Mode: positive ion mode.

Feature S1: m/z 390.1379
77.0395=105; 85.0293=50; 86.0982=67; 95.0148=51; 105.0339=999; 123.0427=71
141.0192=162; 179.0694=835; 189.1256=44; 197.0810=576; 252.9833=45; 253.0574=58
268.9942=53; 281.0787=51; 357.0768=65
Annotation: C16H24NO10+; most likely C16H20O10 as [M+NH4]+. No structure assigned. Likely class: Organooxygen compounds. Estimated probability 0.95. Elutes at 8.5 min.
Peak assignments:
- 77.0395 C6H5+
- 85.0293 C4H5O2+
- 105.0339 C7H5O+
- 141.0192 C6H5O4+
- 179.0694 C10H11O3+
- 197.0810 C10H13O4+
- 253.0574 C8H13O9+
Chance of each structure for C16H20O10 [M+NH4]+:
- O=C(OCC(O)COC1OC(C(=O)O)C(O)C(O)C1O)c1ccccc1: 30%
- O=C(OCC(CO)OC1OC(C(=O)O)C(O)C(O)C1O)c1ccccc1 (in silico): 9%
- not listed: 61%

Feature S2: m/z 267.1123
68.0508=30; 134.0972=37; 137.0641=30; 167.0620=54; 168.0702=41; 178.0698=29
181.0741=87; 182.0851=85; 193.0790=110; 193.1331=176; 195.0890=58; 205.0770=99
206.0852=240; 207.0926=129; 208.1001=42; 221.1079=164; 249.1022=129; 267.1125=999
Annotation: C16H15N2O2+; most likely C16H14N2O2 as [M+H]+. No structure assigned. Estimated probability 0.92. Elutes at 8.5 min.
Peak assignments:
- 182.0851 C12H10N2+•
- 205.0770 C14H9N2+ (loss of C2H6O2)
- 206.0852 C14H10N2+•
- 207.0926 C14H11N2+ (loss of C2H4O2)
- 208.1001 C14H12N2+•
- 221.1079 C15H13N2+ (loss of CH2O2)
- 249.1022 C16H13N2O+ (loss of H2O)
- 267.1125 C16H15N2O2+ (precursor)

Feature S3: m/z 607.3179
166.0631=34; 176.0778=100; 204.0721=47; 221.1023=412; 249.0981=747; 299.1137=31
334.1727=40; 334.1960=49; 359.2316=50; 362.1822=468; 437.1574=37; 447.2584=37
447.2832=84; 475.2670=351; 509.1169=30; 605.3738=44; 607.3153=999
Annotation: C27H43N8O8+; most likely C27H42N8O8 as [M+H]+. No structure assigned. Estimated probability 0.92. Elutes at 8.5 min.
Peak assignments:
- 204.0721 C5H10N5O4+
- 334.1727 C12H24N5O6+
- 475.2670 C23H35N6O5+
- 607.3153 C27H43N8O8+ (precursor)

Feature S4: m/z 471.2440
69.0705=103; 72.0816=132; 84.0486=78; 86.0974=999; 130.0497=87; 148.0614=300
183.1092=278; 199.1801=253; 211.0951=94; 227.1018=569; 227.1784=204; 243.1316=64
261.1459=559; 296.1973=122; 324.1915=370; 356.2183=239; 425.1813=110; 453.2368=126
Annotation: The ion is C21H35N4O8+. Likely class: Polypeptides. Estimated probability 0.97. Elutes at 8.5 min.
Peak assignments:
- 69.0705 C5H9+
- 72.0816 C4H10N+
- 86.0974 C5H12N+
- 130.0497 C5H8NO3+
- 148.0614 C5H10NO4+
- 183.1092 C4H15N4O4+
- 199.1801 C11H23N2O+
- 227.1018 C10H15N2O4+
- 227.1784 C17H23+
- 243.1316 C6H19N4O6+
- 261.1459 C11H21N2O5+
- 296.1973 C15H26N3O3+
- 324.1915 C16H26N3O4+
- 356.2183 C17H30N3O5+
- 425.1813 C19H27N3O8+•
- 453.2368 C21H33N4O7+ (loss of H2O)

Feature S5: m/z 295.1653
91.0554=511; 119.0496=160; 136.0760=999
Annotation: H-Tyr-Leu-OH, CC(C)CC(NC(=O)C(N)Cc1ccc(O)cc1)C(=O)O or a close isomer (C15H22N2O4, [M+H]+). Likely class: Carboxylic acids and derivatives. Estimated probability 0.92. Elutes at 8.5 min.
Peak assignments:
- 91.0554 C7H7+
- 119.0496 C8H7O+
- 136.0760 C8H10NO+
Chance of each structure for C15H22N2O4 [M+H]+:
- H-Tyr-Leu-OH, CC(C)CC(NC(=O)C(N)Cc1ccc(O)cc1)C(=O)O: 20%
- H-Tyr-Ile-OH, CCC(C)C(NC(=O)C(N)Cc1ccc(O)cc1)C(=O)O: 9%
- not listed: 71%

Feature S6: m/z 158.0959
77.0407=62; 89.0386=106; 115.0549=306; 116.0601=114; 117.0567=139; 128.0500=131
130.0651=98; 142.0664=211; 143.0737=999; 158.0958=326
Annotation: The ion is C11H12N+. Possibly formed in the source. Estimated probability 1.00. Elutes at 8.6 min.
Peak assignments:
- 89.0386 C7H5+ (loss of C4H7N)
- 115.0549 C9H7+ (loss of C2H5N)
- 117.0567 C8H7N+•
- 128.0500 C9H6N+ (loss of C2H6)
- 130.0651 C9H8N+ (loss of C2H4)
- 143.0737 C10H9N+•
- 158.0958 C11H12N+ (precursor)

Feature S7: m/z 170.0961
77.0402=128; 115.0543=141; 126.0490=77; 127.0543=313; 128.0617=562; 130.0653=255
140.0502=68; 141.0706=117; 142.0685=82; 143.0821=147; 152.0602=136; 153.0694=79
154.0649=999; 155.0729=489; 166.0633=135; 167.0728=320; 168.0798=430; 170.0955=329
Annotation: The ion is C12H12N+. Estimated probability 1.00. Elutes at 8.6 min.
Peak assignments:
- 115.0543 C9H7+ (loss of C3H5N)
- 127.0543 C10H7+ (loss of C2H5N)
- 128.0617 C10H8+•
- 130.0653 C9H8N+ (loss of C3H4)
- 140.0502 C10H6N+ (loss of C2H6)
- 141.0706 C11H9+ (loss of CH3N)
- 153.0694 C12H9+ (loss of NH3)
- 154.0649 C11H8N+ (loss of CH4)
- 155.0729 C11H9N+•
- 170.0955 C12H12N+ (precursor)

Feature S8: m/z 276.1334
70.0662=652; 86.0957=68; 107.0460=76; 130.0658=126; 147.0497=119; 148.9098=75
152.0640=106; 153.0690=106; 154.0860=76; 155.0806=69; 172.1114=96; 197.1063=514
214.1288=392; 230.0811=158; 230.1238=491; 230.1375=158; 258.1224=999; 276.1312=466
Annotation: C14H18N3O3+; most likely C14H17N3O3 as [M+H]+. No structure assigned. Estimated probability 0.87. Elutes at 8.7 min.
Peak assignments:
- 70.0662 C4H8N+
- 86.0957 C5H12N+
- 107.0460 C2H7N2O3+
- 130.0658 C9H8N+
- 153.0690 C12H9+
- 154.0860 C8H12NO2+
- 155.0806 C7H11N2O2+
- 172.1114 C12H14N+
- 197.1063 C13H13N2+ (loss of CH5NO3)
- 230.0811 C13H12NO3+ (loss of CH6N2)
- 258.1224 C14H16N3O2+ (loss of H2O)
- 276.1312 C14H18N3O3+ (precursor)

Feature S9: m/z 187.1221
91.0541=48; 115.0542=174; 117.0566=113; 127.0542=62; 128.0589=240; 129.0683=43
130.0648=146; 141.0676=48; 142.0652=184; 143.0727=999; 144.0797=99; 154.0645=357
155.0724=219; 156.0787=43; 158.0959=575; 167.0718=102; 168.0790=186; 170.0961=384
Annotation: The ion is C12H15N2+. Estimated probability 1.00. Elutes at 8.7 min.
Peak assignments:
- 91.0541 C7H7+ (loss of C5H8N2)
- 115.0542 C9H7+ (loss of C3H8N2)
- 117.0566 C8H7N+•
- 127.0542 C10H7+ (loss of C2H8N2)
- 130.0648 C9H8N+ (loss of C3H7N)
- 142.0652 C10H8N+ (loss of C2H7N)
- 143.0727 C10H9N+•
- 144.0797 C10H10N+ (loss of C2H5N)
- 155.0724 C11H9N+•
- 158.0959 C11H12N+ (loss of CH3N)
- 170.0961 C12H12N+ (loss of NH3)

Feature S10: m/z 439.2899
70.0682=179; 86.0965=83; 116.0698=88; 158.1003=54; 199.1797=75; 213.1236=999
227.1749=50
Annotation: C22H39N4O5+; most likely C22H38N4O5 as [M+H]+. No structure assigned. Likely class: Polypeptides. Estimated probability 0.97. Elutes at 8.7 min.
Peak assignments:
- 86.0965 C5H12N+
- 116.0698 C5H10NO2+
- 199.1797 C11H23N2O+
- 213.1236 C10H17N2O3+
- 227.1749 C12H23N2O2+
Chance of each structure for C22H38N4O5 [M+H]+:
- CCC(C)C(N)C(=O)NC(CC(C)C)C(=O)N1CCCC1C(=O)N1CCCC1C(=O)O: 6%
- CCC(C)C(NC(=O)C(N)CC(C)C)C(=O)N1CCCC1C(=O)N1CCCC1C(=O)O (in silico): 4%
- CCC(C)C(N)C(=O)NC(C(=O)N1CCCC1C(=O)N1CCCC1C(=O)O)C(C)CC (in silico): 3%
- CC(C)CC(N)C(=O)NC(CC(C)C)C(=O)N1CCCC1C(=O)N1CCCC1C(=O)O (in silico): 3%
- not listed: 84%

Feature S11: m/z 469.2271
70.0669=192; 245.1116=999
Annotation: C21H33N4O8+; most likely C21H32N4O8 as [M+H]+. No structure assigned. Likely class: Polypeptides. Estimated probability 0.98. Elutes at 8.7 min.
Peak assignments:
- 245.1116 C10H17N2O5+
Chance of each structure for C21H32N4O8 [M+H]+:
- CCC(C)C(NC(=O)C1CCC(=O)N1)C(=O)N1CCCC1C(=O)NC(CCC(=O)O)C(=O)O (in silico): 14%
- not listed: 86%

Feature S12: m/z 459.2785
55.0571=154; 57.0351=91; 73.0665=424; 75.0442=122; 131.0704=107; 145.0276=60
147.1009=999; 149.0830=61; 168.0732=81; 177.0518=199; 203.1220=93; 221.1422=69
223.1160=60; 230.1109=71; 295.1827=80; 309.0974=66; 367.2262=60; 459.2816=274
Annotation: The ion is C20H43O11+. This ion alone may not settle the call. Estimated probability 0.97. Elutes at 8.8 min.
Peak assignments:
- 75.0442 C3H7O2+
- 131.0704 C6H11O3+
- 145.0276 C9H5O2+
- 147.1009 C7H15O3+
- 459.2816 C20H43O11+ (precursor)

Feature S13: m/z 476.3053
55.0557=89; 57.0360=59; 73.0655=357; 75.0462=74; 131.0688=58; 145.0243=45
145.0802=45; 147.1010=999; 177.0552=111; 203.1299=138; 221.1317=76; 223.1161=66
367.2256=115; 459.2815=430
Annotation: C20H46NO11+; most likely C20H42O11 as [M+NH4]+. No structure assigned. Likely class: Glycerolipids. Estimated probability 0.96. Elutes at 8.8 min.
Peak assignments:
- 73.0655 C4H9O+
- 147.1010 C7H15O3+
- 177.0552 C10H9O3+
- 203.1299 C13H17NO+•
- 221.1317 C17H17+
- 459.2815 C20H43O11+ (loss of NH3)

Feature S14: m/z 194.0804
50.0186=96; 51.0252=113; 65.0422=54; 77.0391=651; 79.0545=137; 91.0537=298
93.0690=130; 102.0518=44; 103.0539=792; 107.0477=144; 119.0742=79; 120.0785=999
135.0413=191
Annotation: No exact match. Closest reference: N-acetylphenylalanine, CC(O)=NC(Cc1ccccc1)C(=O)O ([M+H]+ 208.0968), shifted by -14.0157 (-CH2). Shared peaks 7, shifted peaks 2. Likely C10H11NO3, observed as [M+H]+. Most simply one CH2 fewer (demethylated form or lower homolog), position undetermined. The link is tentative. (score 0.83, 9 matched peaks). Elutes at 8.9 min.
Peak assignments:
- 77.0391 C6H5+
- 79.0545 C6H7+
- 91.0537 C7H7+
- 93.0690 C7H9+
- 103.0539 C8H7+ (loss of C2H5NO3)

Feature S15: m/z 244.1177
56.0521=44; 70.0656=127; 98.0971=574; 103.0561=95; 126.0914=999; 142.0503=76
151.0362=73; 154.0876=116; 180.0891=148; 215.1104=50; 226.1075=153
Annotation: C11H18NO5+; most likely C11H17NO5 as [M+H]+. No structure assigned. Likely class: Carboxylic acids and derivatives. Estimated probability 0.96. Elutes at 8.9 min.
Peak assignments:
- 70.0656 C4H8N+
- 98.0971 C6H12N+
- 126.0914 C7H12NO+
- 142.0503 C6H8NO3+
- 226.1075 C11H16NO4+ (loss of H2O)
Chance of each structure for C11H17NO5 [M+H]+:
- CC(OC(=O)CN1CCCCCC1=O)C(=O)O (in silico): 7%
- (2-oxoazepan-1-yl)methyl (E)-4,4-dihydroxybut-2-enoate, O=C(C=CC(O)O)OCN1CCCCCC1=O: 3%
- not listed: 90%

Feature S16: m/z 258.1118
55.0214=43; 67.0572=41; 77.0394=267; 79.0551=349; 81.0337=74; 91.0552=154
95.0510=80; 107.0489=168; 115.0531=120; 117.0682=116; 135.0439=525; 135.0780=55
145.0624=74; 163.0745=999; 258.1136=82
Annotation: The ion is C15H16NO3+. Estimated probability 0.96. Elutes at 8.9 min.
Peak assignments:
- 77.0394 C6H5+
- 79.0551 C6H7+
- 81.0337 C5H5O+
- 91.0552 C7H7+
- 107.0489 C7H7O+
- 135.0439 C8H7O2+
- 163.0745 C10H11O2+ (loss of C5H5NO)
- 258.1136 C15H16NO3+ (precursor)

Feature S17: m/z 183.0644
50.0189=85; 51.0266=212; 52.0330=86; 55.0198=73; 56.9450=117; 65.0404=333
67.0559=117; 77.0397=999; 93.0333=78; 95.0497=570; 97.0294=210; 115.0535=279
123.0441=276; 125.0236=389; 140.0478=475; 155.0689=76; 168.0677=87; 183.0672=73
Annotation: Level 2: Syringaldehyde | C9H10O4 | [M+H]+ | COc1cc(C=O)cc(OC)c1O Alternative with the same formula: Methyl vanillate (COC(=O)c1ccc(O)c(OC)c1). Class: Benzenoids / Phenols. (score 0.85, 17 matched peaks). Elutes at 8.9 min.
Peak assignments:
- 77.0397 C6H5+
- 93.0333 C6H5O+ (loss of C3H6O3)
- 95.0497 C6H7O+ (loss of C3H4O3)
- 97.0294 C5H5O2+ (loss of C4H6O2)
- 123.0441 C7H7O2+ (loss of C2H4O2)
- 125.0236 C6H5O3+ (loss of C3H6O)
- 140.0478 C7H8O3+•
- 183.0672 C9H11O4+ (precursor)

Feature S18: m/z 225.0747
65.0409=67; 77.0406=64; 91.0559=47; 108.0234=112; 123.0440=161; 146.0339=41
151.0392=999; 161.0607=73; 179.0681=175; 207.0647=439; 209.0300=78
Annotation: C11H13O5+; most likely C11H12O5 as [M+H]+. No structure assigned. Likely class: Organooxygen compounds. Estimated probability 1.00. Elutes at 8.9 min.
Peak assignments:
- 123.0440 C7H7O2+
- 151.0392 C8H7O3+ (loss of C3H6O2)
- 161.0607 C10H9O2+ (loss of CH2O2 + H2O)
- 207.0647 C11H11O4+ (loss of H2O)
Chance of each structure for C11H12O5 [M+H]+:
- 4-(4-hydroxy-3-methoxyphenyl)-4-oxobutanoic acid, COc1cc(C(=O)CCC(=O)O)ccc1O: 10%
- not listed: 90%

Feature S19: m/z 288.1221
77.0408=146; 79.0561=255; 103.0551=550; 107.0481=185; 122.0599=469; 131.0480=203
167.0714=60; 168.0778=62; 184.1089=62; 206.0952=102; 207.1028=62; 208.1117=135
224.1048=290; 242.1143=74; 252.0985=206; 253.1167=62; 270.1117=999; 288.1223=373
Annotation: C16H18NO4+; most likely C16H17NO4 as [M+H]+. No structure assigned. Estimated probability 0.95. Elutes at 8.9 min.
Peak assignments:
- 103.0551 C8H7+
- 107.0481 C7H7O+
- 122.0599 C7H8NO+
- 167.0714 C9H11O3+
- 206.0952 C15H12N+ (loss of CH6O4)
- 207.1028 C12H15O3+ (loss of C4H3NO)
- 208.1117 C15H14N+ (loss of CH4O4)
- 224.1048 C12H16O4+•
- 270.1117 C16H16NO3+ (loss of H2O)
- 288.1223 C16H18NO4+ (precursor)

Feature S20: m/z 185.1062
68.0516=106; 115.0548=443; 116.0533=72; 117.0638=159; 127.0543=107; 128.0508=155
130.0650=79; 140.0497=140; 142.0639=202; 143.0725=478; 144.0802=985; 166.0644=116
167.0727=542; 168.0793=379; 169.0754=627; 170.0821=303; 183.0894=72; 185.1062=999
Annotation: The ion is C12H13N2+. Estimated probability 1.00. Elutes at 9.0 min.
Peak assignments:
- 115.0548 C9H7+ (loss of C3H6N2)
- 127.0543 C10H7+ (loss of C2H6N2)
- 130.0650 C9H8N+ (loss of C3H5N)
- 140.0497 C10H6N+ (loss of C2H7N)
- 143.0725 C10H9N+•
- 144.0802 C10H10N+ (loss of C2H3N)
- 167.0727 C12H9N+•
- 169.0754 C11H9N2+ (loss of CH4)
- 185.1062 C12H13N2+ (precursor)

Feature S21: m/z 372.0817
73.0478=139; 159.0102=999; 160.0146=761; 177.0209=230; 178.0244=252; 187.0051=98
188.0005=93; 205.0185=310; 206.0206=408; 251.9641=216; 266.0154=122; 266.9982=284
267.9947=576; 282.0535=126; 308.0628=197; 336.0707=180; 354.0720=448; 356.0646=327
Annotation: Level 4: C15H16F2N3O4S+. Elutes at 9.0 min.
Peak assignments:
- 159.0102 C6H7O3S+
- 187.0051 C7H7O4S+
- 188.0005 C6H6NO4S+
- 266.9982 C11H6FNO4S+•
- 267.9947 C10H5FN2O4S+•
- 282.0535 C11H12N3O4S+ (loss of C4H4F2)
- 354.0720 C15H14F2N3O3S+ (loss of H2O)
- 356.0646 C15H14F2N2O4S+•

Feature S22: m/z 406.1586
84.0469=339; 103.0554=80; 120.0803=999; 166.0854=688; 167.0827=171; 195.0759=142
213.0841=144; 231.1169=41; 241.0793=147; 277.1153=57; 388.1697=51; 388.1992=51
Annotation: The ion is C19H24N3O7+. Likely class: Carboxylic acids and derivatives. Estimated probability 1.00. Elutes at 9.0 min.
Peak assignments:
- 103.0554 C8H7+
- 120.0803 C8H10N+
- 166.0854 C9H12NO2+
- 167.0827 C8H11N2O2+
- 195.0759 C9H11N2O3+
- 231.1169 C18H15+

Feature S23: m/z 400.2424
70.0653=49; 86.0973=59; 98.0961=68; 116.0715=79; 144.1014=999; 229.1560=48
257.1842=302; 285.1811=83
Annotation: C19H34N3O6+; most likely C19H33N3O6 as [M+H]+. No structure assigned. Likely class: Carboxylic acids and derivatives. Estimated probability 0.97. Elutes at 9.1 min.
Peak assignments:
- 70.0653 C4H8N+
- 86.0973 C5H12N+
- 98.0961 C6H12N+
- 116.0715 C5H10NO2+
- 144.1014 C7H14NO2+
- 229.1560 C11H21N2O3+
- 285.1811 C14H25N2O4+

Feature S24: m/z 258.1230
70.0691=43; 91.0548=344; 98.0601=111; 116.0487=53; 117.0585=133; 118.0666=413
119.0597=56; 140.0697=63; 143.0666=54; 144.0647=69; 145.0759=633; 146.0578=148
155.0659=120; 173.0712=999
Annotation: C14H16N3O2+; most likely C14H15N3O2 as [M+H]+. No structure assigned. Estimated probability 0.95. Elutes at 9.1 min.
Peak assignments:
- 91.0548 C7H7+
- 98.0601 C5H8NO+
- 116.0487 C8H6N+
- 117.0585 C8H7N+•
- 119.0597 C7H7N2+
- 140.0697 C7H10NO2+
- 145.0759 C9H9N2+
- 173.0712 C10H9N2O+ (loss of C4H7NO)

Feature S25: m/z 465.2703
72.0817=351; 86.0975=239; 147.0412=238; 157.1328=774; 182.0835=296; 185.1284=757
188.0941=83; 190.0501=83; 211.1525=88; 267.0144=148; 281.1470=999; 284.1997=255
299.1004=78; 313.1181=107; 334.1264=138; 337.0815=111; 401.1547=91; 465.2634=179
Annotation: C23H37N4O6+; most likely C23H36N4O6 as [M+H]+. No structure assigned. Likely class: Polypeptides. Estimated probability 0.95. Elutes at 9.1 min.
Peak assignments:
- 72.0817 C4H10N+
- 86.0975 C5H12N+
- 147.0412 C4H7N2O4+
- 157.1328 C8H17N2O+
- 182.0835 C12H10N2+•
- 185.1284 C9H17N2O2+
- 190.0501 C10H8NO3+
- 281.1470 C9H21N4O6+
- 299.1004 C11H15N4O6+

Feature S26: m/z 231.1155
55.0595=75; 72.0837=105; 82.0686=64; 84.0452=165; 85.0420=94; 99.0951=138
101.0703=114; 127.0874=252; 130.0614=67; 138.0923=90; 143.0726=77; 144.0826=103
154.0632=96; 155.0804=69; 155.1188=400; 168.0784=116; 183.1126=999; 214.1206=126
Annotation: C10H19N2O2S+; most likely C10H18N2O2S as [M+H]+. No structure assigned. Estimated probability 0.98. Elutes at 9.1 min.
Peak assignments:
- 84.0452 C4H6NO+
- 101.0703 C4H9N2O+
- 127.0874 C6H11N2O+
- 138.0923 C8H12NO+ (loss of C2H7NOS)
- 155.1188 C8H15N2O+ (loss of C2H4OS)
- 183.1126 C9H15N2O2+ (loss of CH4S)

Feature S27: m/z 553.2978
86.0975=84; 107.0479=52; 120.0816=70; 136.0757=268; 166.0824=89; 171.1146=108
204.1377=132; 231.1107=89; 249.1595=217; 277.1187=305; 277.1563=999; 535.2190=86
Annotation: The ion is C30H41N4O6+. Likely class: Carboxylic acids and derivatives. Estimated probability 0.99. Elutes at 9.1 min.
Peak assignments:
- 86.0975 C5H12N+
- 120.0816 C8H10N+
- 136.0757 C8H10NO+
- 166.0824 C4H12N3O4+
- 204.1377 C13H18NO+
- 249.1595 C14H21N2O2+
- 277.1187 C14H17N2O4+
- 277.1563 C15H21N2O3+

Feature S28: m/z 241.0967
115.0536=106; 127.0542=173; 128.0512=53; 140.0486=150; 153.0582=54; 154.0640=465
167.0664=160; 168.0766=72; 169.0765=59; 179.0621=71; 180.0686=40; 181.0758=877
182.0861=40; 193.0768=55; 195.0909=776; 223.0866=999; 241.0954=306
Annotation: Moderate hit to 3-(9H-pyrido(3,4-b)indol-1-yl)propanoic acid, c1ccc2[nH]c3c(CCC(=O)O)nccc3c2c1; C14H12N2O2 as [M+H]+. The formula is firmer than the structure. Belongs to Alkaloids and derivatives > Harmala alkaloids. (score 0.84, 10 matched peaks). Elutes at 9.2 min.
Peak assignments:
- 115.0536 C9H7+
- 140.0486 C10H6N+
- 169.0765 C11H9N2+ (loss of C3H4O2)
- 181.0758 C12H9N2+ (loss of C2H4O2)
- 193.0768 C13H9N2+ (loss of CH4O2)
- 195.0909 C13H11N2+ (loss of CH2O2)
- 223.0866 C14H11N2O+ (loss of H2O)
- 241.0954 C14H13N2O2+ (precursor)

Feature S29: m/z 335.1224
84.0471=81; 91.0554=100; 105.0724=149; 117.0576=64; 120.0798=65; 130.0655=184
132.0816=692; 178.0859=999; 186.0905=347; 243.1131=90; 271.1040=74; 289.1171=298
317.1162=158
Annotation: C16H19N2O6+; most likely C16H18N2O6 as [M+H]+. No structure assigned. Likely class: Carboxylic acids and derivatives. Estimated probability 0.97. Elutes at 9.2 min.
Peak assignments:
- 91.0554 C7H7+
- 120.0798 C8H10N+
- 130.0655 C9H8N+
- 132.0816 C9H10N+
- 178.0859 C10H12NO2+
- 186.0905 C12H12NO+
- 243.1131 C14H15N2O2+ (loss of C2H4O4)
- 289.1171 C15H17N2O4+ (loss of CH2O2)

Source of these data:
Source given for the study: vinegar
Mass spectrometer: Agilent 5977B,  TripleTOF5600
Material: commercial vinegar
Title: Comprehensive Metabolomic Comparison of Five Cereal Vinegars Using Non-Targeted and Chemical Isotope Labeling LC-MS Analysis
